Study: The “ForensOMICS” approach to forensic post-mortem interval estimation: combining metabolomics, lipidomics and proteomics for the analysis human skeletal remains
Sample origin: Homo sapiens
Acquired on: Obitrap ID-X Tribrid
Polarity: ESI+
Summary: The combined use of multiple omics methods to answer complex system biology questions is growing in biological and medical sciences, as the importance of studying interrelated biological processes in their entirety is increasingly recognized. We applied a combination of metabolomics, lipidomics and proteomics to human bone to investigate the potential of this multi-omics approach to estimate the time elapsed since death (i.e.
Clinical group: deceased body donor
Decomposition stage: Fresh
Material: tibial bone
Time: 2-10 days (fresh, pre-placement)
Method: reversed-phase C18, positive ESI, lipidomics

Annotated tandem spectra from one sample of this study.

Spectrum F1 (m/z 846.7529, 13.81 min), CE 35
97.1012 244 C7H13+
160.0479 237
170.9773 239
209.7799 222
244.3028 283
349.6691 281
404.8392 279
407.9620 309
457.0326 259
547.4723 532 C35H63O4+
549.4880 999 C35H65O4+
573.4883 513 C37H65O4+
575.5051 848 C37H67O4+
601.5192 647 C39H69O4+
Call: Lipid: TG 50:3 (C53H96O6, [M+NH4]+).

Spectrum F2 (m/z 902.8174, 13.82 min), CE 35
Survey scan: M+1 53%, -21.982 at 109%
95.0855 43 C7H11+
109.1012 26
121.1011 29
133.0862 48
135.1168 33
199.2485 28
263.2385 29
265.2527 39
300.8544 27
601.5195 90 C39H69O4+
602.5250 46
603.5348 999 C39H71O4+
605.5486 94 C39H73O4+
620.1520 30
Call: C57H108NO6+; most likely C57H104O6 as [M+NH4]+. No structure assigned. Class: Glycerolipids.

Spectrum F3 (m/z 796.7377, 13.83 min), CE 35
89.0598 176
95.9324 181
105.0586 177
106.8951 189
209.2688 280
227.2005 580 C14H27O2+
230.9207 265
261.8423 312
334.8112 297
416.4857 285
523.4729 999 C33H63O4+
537.4885 369 C34H65O4+
551.5052 624 C35H67O4+
Call: [M+NH4]+ of TG 46:0, C49H94O6 (rule-based lipid annotation).

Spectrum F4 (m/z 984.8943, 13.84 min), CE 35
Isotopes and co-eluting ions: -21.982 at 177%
97.1009 57 C7H13+
109.1011 83 C8H13+
146.1731 60
161.0239 57 C9H5O3+
163.1492 68
170.0164 60
501.8842 69
554.2903 65
601.5195 854 C39H69O4+
603.5352 149 C39H71O4+
685.6143 999 C45H81O4+
687.6290 715 C45H83O4+
862.2493 80
973.9442 82
Call: C63H118NO6+; most likely C63H114O6 as [M+NH4]+. No structure assigned. Class: Glycerolipids.

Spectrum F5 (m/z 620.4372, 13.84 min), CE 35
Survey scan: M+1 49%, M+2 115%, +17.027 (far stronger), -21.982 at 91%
89.0595 961 C4H9O2+
133.0858 720 C6H13O3+
177.1118 257 C8H17O4+
227.2007 451 C14H27O2+
233.1902 394 C16H25O+
239.1495 303 C10H23O6+
247.7286 264
277.2157 253 C18H29O2+
448.4856 224
465.8755 225
568.8257 237
570.8281 228
603.4106 347 C32H59O10+ (NH3 lost)
620.4380 999 C32H62NO10+ (precursor)
Call: Ion formula C32H62NO10+; adduct and structure open.

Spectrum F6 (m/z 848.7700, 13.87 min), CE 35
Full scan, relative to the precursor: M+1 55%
95.0855 128 C7H11+
133.0858 93
147.8877 59
186.0580 198
241.2161 101 C15H29O2+
388.1265 70
414.1572 62
430.1787 66
549.4885 948 C35H65O4+
551.5027 287 C35H67O4+
568.2220 57
575.5038 999 C37H67O4+
577.5195 552 C37H69O4+
603.5340 233 C39H71O4+
Call: triacylglycerol; TG 50:2; C53H98O6; [M+NH4]+.

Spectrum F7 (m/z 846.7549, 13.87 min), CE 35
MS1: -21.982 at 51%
95.0855 257 C7H11+
108.0715 175
120.9118 160
202.2462 265
205.9382 206
285.8683 235
288.9418 222
505.5009 266
547.4736 901 C35H63O4+
549.4886 949 C35H65O4+
573.4856 456 C37H65O4+
575.5026 999 C37H67O4+
800.4796 279
Call: Lipid: TG 50:3 (C53H96O6, [M+NH4]+). Only the total of carbons and double bonds is known.

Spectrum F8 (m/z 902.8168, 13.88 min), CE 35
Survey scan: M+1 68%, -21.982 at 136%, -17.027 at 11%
95.0854 111 C7H11+
97.1011 49 C7H13+
109.1013 43 C8H13+
121.1011 83 C9H13+
133.0858 66
135.1167 35
177.1122 45
265.2533 55 C18H33O+
339.2904 43 C21H39O3+
601.5162 61 C39H69O4+
603.5350 999 C39H71O4+
605.5465 125
619.5630 39
709.7885 46
Call: Best ion formula, uncertain: C57H108NO6+.

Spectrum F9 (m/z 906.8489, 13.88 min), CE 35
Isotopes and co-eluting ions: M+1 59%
95.0854 69 C7H11+
97.1010 21
109.1010 45 C8H13+
121.1009 20
135.1167 30
265.2527 21
341.3062 22
577.5195 87 C37H69O4+
605.5508 999 C39H73O4+
607.5664 491 C39H75O4+
633.5820 87 C41H77O4+
Call: Lipid: TG 54:1 (C57H108O6, [M+NH4]+).

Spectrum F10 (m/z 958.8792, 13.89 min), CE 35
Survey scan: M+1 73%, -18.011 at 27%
109.1012 71 C8H13+
161.1713 48
257.0014 52
480.9383 52
505.1111 47
573.4877 59 C37H65O4+
575.5040 85 C37H67O4+
601.5198 644 C39H69O4+
603.5356 140 C39H71O4+
629.5485 66 C41H73O4+
631.5668 130 C41H75O4+
657.5839 82
659.5981 999 C43H79O4+
661.6142 719 C43H81O4+
Call: triacylglycerol; TG 58:3; C61H112O6; [M+NH4]+.

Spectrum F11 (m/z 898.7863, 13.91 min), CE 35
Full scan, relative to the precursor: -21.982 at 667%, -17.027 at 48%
95.0854 185 C7H11+
109.1012 157 C8H13+
275.7929 146
316.0007 175
323.6902 149
369.9118 146
421.2683 154
546.7557 177
561.1861 163
599.5032 746 C39H67O4+
601.5185 999 C39H69O4+
610.0734 171
837.0673 173
869.3853 162
Call: Best ion formula, uncertain: C57H104NO6+.

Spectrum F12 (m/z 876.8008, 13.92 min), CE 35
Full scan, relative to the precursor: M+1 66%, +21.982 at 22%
95.0853 68 C7H11+
109.1009 45 C8H13+
123.1168 32
133.0855 79
165.0908 96 C10H13O2+
265.2525 36
429.3735 42 C29H49O2+
575.5010 62 C37H67O4+
576.5062 61
577.5176 999 C37H69O4+
578.5200 46
579.5269 39
603.5330 667 C39H71O4+
710.1185 28
Call: Lipid: TG 52:2 (C55H102O6, [M+NH4]+).

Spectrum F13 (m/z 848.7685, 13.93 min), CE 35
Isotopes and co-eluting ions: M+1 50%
89.0597 130
95.0855 147 C7H11+
133.0860 161
186.0582 322
366.1683 90
381.3510 98 C28H45+
419.7706 101
549.4882 999 C35H65O4+
551.5035 229 C35H67O4+
575.5038 769 C37H67O4+
577.5198 524 C37H69O4+
584.8691 97
603.5355 245 C39H71O4+
725.7560 88
Call: triacylglycerol; TG 50:2; C53H98O6; [M+NH4]+.

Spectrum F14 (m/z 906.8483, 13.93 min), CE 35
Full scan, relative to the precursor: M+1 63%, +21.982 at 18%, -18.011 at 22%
95.0854 64 C7H11+
97.1010 38
109.1010 29
135.1168 22
265.2532 29
577.5183 68 C37H69O4+
605.5510 999 C39H73O4+
607.5666 522 C39H75O4+
633.5819 98 C41H77O4+
Call: [M+NH4]+ of TG 54:1, C57H108O6 (rule-based lipid annotation). Only the total of carbons and double bonds is known.

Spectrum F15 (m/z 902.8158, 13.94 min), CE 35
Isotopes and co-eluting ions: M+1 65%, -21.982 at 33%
95.0853 69 C7H11+
109.1011 38
121.1009 34
133.0860 26
135.1165 33
265.2524 53 C18H33O+
520.2745 30
548.2794 26
601.5183 90 C39H69O4+
602.5223 54
603.5350 999 C39H71O4+
604.5405 39
605.5480 127 C39H73O4+
629.5572 32
Call: Level 3: TG 54:3 | C57H104O6 | [M+NH4]+.

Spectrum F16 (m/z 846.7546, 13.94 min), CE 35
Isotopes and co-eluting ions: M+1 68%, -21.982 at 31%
133.8619 175
164.9833 173
169.9588 169
182.9145 189
254.0505 229
354.1057 183
364.2832 175 C22H38NO3+
419.0778 198
547.4738 547 C35H63O4+
549.4874 769 C35H65O4+
573.4894 521 C37H65O4+
575.5038 999 C37H67O4+
601.5230 290
653.3912 222
Call: Level 3: TG 50:3 | C53H96O6 | [M+NH4]+.

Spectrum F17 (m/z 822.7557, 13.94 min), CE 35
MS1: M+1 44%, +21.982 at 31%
89.0596 546
120.9252 248
133.0858 490
209.8810 289
212.0527 257
240.9951 270
257.9800 280
266.8400 323
451.9363 284
522.9110 276
523.4735 526 C33H63O4+
549.4885 758 C35H65O4+
561.9767 295
577.5195 999 C37H69O4+
Call: triacylglycerol; TG 48:1; C51H96O6; [M+NH4]+.

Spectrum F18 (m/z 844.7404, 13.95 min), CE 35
89.0597 710
89.1150 157
106.0799 172
120.9986 202
133.0858 588
133.9798 237
146.8812 220
162.1949 278
317.7393 283
402.1659 316
547.4725 999 C35H63O4+
599.4999 354
713.4194 381
750.5350 329
Call: [M+NH4]+ of TG 50:4, C53H94O6 (rule-based lipid annotation).

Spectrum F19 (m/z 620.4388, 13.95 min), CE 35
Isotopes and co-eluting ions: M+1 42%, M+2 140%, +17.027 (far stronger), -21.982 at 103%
89.0596 999 C4H9O2+
121.0648 336 C8H9O+
133.0859 749 C6H13O3+
225.2216 237 C15H29O+
233.1895 467 C16H25O+
236.2256 226
270.2742 216
277.2164 418 C18H29O2+
444.5357 260
553.2343 214
565.0281 235
587.9934 255
603.4104 781 C32H59O10+ (NH3 lost)
620.4404 797 C32H62NO10+ (precursor)
Call: C32H62NO10+; most likely C32H58O10 as [M+NH4]+. No structure assigned.
Ranked candidates for C32H58O10 [M+NH4]+: Igepal CA, CC(C)(C)CC(C)(C)c1ccc(OCCOCCOCCOCCOCCOCCOCCOCCOCCO)cc1, p=28%; CCCCCCCCc1ccc(OCCOCCOCCOCCOCCOCCOCCOCCOCCO)cc1, p=17%; CCCCCCCCc1ccccc1OCCOCCOCCOCCOCCOCCOCCOCCOCCO, p=3%; something else, p=52%

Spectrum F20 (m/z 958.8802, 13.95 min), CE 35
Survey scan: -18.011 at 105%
113.9797 185
119.9858 244
121.1454 165
153.9546 211
204.9714 256
248.2975 266
254.2097 307
260.7068 294
292.8790 315
595.6562 338
601.5192 857 C39H69O4+
659.5992 999 C43H79O4+
661.6154 721
704.2673 304
Call: Level 3: TG 58:3 | C61H112O6 | [M+NH4]+. Sum composition; the individual chains are not resolved.
